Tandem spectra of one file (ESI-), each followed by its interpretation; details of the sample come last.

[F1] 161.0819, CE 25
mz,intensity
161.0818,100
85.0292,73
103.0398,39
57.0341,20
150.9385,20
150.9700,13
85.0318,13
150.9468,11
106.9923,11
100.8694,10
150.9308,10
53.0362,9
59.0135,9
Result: Ion formula C7H13O4-; adduct and structure open. RT = 748 s.
Peaks: m/z 57.0341 C3H5O-; m/z 59.0135 C2H3O2-; m/z 85.0292 C4H5O2- (loss of C3H8O2); m/z 103.0398 C4H7O3- (loss of C3H6O); m/z 161.0818 C7H13O4- precursor

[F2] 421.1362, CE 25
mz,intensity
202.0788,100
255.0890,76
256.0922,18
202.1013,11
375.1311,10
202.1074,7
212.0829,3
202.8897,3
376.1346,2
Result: Ion formula C18H21N4O8-; adduct and structure open. RT = 787 s.
Peaks: m/z 255.0890 C13H11N4O2-; m/z 375.1311 C17H19N4O6- (loss of CH2O2)

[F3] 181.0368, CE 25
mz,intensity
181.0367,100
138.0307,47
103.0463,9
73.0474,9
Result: Likely formula C6H6N4O3 ([M-H]-, ion C6H5N4O3-). RT = 588 s.
Ranked candidates for C6H6N4O3 [M-H]-: 1-methyluric acid, Cn1c(=O)[nH]c2[nH]c(=O)[nH]c2c1=O (0.30); 4-hydroxy-1,3,4,5-tetrahydropteridine-2,6-dione, O=C1Nc2ncc(=O)[nH]c2C(O)N1 (0.04); none of these (0.66)
Peaks: m/z 138.0307 C5H4N3O2- (loss of HNCO); m/z 181.0367 C6H5N4O3- precursor

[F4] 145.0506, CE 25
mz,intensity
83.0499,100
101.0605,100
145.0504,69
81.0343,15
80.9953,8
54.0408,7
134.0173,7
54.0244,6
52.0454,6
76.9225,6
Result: Ion formula C6H9O4-; adduct and structure open. Likely class: Fatty Acyls. RT = 746 s.
Peaks: m/z 81.0343 C5H5O- (loss of CH2O2 + H2O); m/z 83.0499 C5H7O- (loss of CH2O3); m/z 101.0605 C5H9O2- (loss of CO2); m/z 145.0504 C6H9O4- precursor

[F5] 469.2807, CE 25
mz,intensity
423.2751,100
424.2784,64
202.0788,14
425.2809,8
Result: Ion formula C25H41O8-; adduct and structure open. RT = 942 s.
Peaks: m/z 423.2751 C24H39O6- (loss of CH2O2)

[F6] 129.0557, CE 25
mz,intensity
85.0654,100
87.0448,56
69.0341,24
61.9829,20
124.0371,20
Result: Ion formula C6H9O3-; adduct and structure open. RT = 938 s.
Peaks: m/z 69.0341 C4H5O- (loss of C2H4O2); m/z 85.0654 C5H9O- (loss of CO2); m/z 87.0448 C4H7O2- (loss of C2H2O)

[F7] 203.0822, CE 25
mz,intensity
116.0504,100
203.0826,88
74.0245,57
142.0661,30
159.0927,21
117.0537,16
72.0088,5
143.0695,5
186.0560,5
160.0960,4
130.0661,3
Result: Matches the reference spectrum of Tryptophan. Formula C11H12N2O2, ion [M-H]-, structure c1(CC(N)C(=O)O)c[nH]c2ccccc12. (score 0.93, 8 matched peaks). RT = 719 s.
Peaks: m/z 72.0088 C2H2NO2-; m/z 74.0245 C2H4NO2- glycinate; m/z 116.0504 C8H6N- (loss of C3H5NO2); m/z 130.0661 C9H8N- (loss of C2H3NO2); m/z 142.0661 C10H8N- (loss of CH3NO2); m/z 159.0927 C10H11N2- (loss of CO2); m/z 186.0560 C11H8NO2- (loss of NH3); m/z 203.0826 C11H11N2O2- precursor

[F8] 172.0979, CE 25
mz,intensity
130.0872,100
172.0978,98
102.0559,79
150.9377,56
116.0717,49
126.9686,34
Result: Likely formula C8H15NO3 ([M-H]-, ion C8H14NO3-). RT = 831 s.
Ranked candidates for C8H15NO3 [M-H]-: 6-Acetamidohexanoic acid, CC(=O)NCCCCCC(=O)O (0.30); N-Acetyl-allo-isoleucine, CCC(C)C(NC(C)=O)C(=O)O (0.06); N-acetyl-l-leucine, CC(=O)NC(CC(C)C)C(=O)O (0.05); none of these (0.59)
Peaks: m/z 102.0559 C4H8NO2- (loss of C4H6O); m/z 116.0717 C5H10NO2- (loss of C3H4O); m/z 130.0872 C6H12NO2- (loss of C2H2O); m/z 172.0978 C8H14NO3- precursor

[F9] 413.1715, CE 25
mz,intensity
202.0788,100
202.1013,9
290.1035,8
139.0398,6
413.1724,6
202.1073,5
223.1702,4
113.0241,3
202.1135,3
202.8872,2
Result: No annotation. RT = 983 s

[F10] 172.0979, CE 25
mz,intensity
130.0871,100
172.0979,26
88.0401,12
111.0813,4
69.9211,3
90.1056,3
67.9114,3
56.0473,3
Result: Likely formula C8H15NO3 ([M-H]-, ion C8H14NO3-). Likely class: Carboxylic acids and derivatives. RT = 854 s.
Ranked candidates for C8H15NO3 [M-H]-: N-acetyl-l-leucine, CC(=O)NC(CC(C)C)C(=O)O (0.35); none of these (0.65)
Peaks: m/z 88.0401 C3H6NO2- (loss of C5H8O); m/z 111.0813 C7H11O- (loss of CH3NO2); m/z 130.0871 C6H12NO2- (loss of C2H2O); m/z 172.0979 C8H14NO3- precursor

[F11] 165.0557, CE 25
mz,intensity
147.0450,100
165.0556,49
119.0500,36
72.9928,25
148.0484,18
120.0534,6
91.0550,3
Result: Putatively 3-phenyllactic acid (C9H10O3, [M-H]-): OC(=O)C(O)Cc1ccccc1. Class: Phenylpropanoic acids. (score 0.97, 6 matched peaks). RT = 885 s.
Peaks: m/z 72.9928 C2HO3- (loss of C7H8); m/z 91.0550 C7H7- (loss of C2H2O3); m/z 119.0500 C8H7O- (loss of CH2O2); m/z 147.0450 C9H7O2- (loss of H2O); m/z 165.0556 C9H9O3- precursor

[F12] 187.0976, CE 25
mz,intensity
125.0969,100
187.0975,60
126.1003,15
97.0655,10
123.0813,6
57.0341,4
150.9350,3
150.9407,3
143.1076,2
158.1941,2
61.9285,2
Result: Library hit: Azelaic acid; C9H16O4; [M-H]-; O=C(O)CCCCCCCC(=O)O. Lipid shorthand: FA 9:1;O2. (Fatty Acyls). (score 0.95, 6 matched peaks). RT = 909 s.
Peaks: m/z 57.0341 C3H5O-; m/z 97.0655 C6H9O- (loss of C3H6O3); m/z 123.0813 C8H11O- (loss of CH2O2 + H2O); m/z 125.0969 C8H13O- (loss of CH2O3); m/z 143.1076 C8H15O2- (loss of CO2); m/z 187.0975 C9H15O4- precursor

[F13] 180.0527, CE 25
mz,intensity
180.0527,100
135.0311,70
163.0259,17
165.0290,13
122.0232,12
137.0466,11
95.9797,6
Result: Likely formula C6H7N5O2 ([M-H]-, ion C6H6N5O2-). Likely class: Imidazopyrimidines. RT = 550 s.
Ranked candidates for C6H7N5O2 [M-H]-: 2-imino-7-methyl-3H-purine-6,8-diol, Cn1c(=O)[nH]c2[nH]c(N)nc(=O)c21 (0.11); 2-amino-9-methyl-1,7-dihydropurine-6,8-dione, Cn1c(=O)[nH]c2c(=O)[nH]c(N)nc21 (0.11); 2-amino-3-methyl-7,9-dihydropurine-6,8-dione, Cn1c(N)nc(=O)c2[nH]c(=O)[nH]c21 (0.08); Cn1c(=O)[nH]c2c(N)[nH]c(=O)nc21 (0.08); 2-amino-4a,5,7,8-tetrahydropteridine-4,6-dione, NC1=NC(=O)C2NC(=O)CNC2=N1 (0.04); none of these (0.58)
Peaks: m/z 122.0232 C4H2N4O-•; m/z 135.0311 C5H3N4O- (loss of CH3NO); m/z 137.0466 C5H5N4O- (loss of HNCO); m/z 165.0290 C5H3N5O2-•; m/z 180.0527 C6H6N5O2- precursor

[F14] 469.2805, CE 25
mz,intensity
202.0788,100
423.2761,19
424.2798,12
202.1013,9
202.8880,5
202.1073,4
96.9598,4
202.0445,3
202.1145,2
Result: Ion formula C25H41O8-; adduct and structure open. RT = 898 s

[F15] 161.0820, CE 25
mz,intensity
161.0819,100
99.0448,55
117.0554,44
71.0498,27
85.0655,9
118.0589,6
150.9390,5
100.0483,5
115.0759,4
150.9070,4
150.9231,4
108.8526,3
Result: Ion formula C7H13O4-; adduct and structure open. RT = 767 s.
Peaks: m/z 71.0498 C4H7O- (loss of C3H6O3); m/z 85.0655 C5H9O- (loss of C2H4O3); m/z 99.0448 C5H7O2- (loss of C2H6O2); m/z 115.0759 C6H11O2- (loss of CH2O2); m/z 117.0554 C5H9O3- (loss of C2H4O); m/z 161.0819 C7H13O4- precursor

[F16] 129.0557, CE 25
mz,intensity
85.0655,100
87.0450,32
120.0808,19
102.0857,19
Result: Likely formula C6H10O3 ([M-H]-, ion C6H9O3-). RT = 598 s.
Ranked candidates for C6H10O3 [M-H]-: 3-Oxohexanoic acid, CCCC(=O)CC(=O)O (0.05); 4-hydroxy-2-methylpent-4-enoic acid, C=C(O)CC(C)C(=O)O (0.05); none of these (0.90)
Peaks: m/z 85.0655 C5H9O- (loss of CO2); m/z 87.0450 C4H7O2- (loss of C2H2O)

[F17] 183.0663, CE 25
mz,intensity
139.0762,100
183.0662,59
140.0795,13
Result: Likely formula C9H12O4 ([M-H]-, ion C9H11O4-). RT = 865 s.
Peaks: m/z 139.0762 C8H11O2- (loss of CO2); m/z 183.0662 C9H11O4- precursor

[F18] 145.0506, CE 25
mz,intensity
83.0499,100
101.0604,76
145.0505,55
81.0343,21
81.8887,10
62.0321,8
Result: Ion formula C6H9O4-; adduct and structure open. Likely class: Fatty Acyls. RT = 739 s.
Peaks: m/z 81.0343 C5H5O- (loss of CH2O2 + H2O); m/z 83.0499 C5H7O- (loss of CH2O3); m/z 101.0604 C5H9O2- (loss of CO2); m/z 145.0505 C6H9O4- precursor

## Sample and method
Organism or sample type: Homo sapiens
Acquired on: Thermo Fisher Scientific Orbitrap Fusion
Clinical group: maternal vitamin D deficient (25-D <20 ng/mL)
Extract: methanol
Material: infant stool
This injection: vitamin d status: Low; chromatography: Reversed phase; Phenomenex Luna C18 (100 mm x 1 mm, 3-micron, 100 angstrom Pore); sample source: Infant Stool MS Ionization
Study: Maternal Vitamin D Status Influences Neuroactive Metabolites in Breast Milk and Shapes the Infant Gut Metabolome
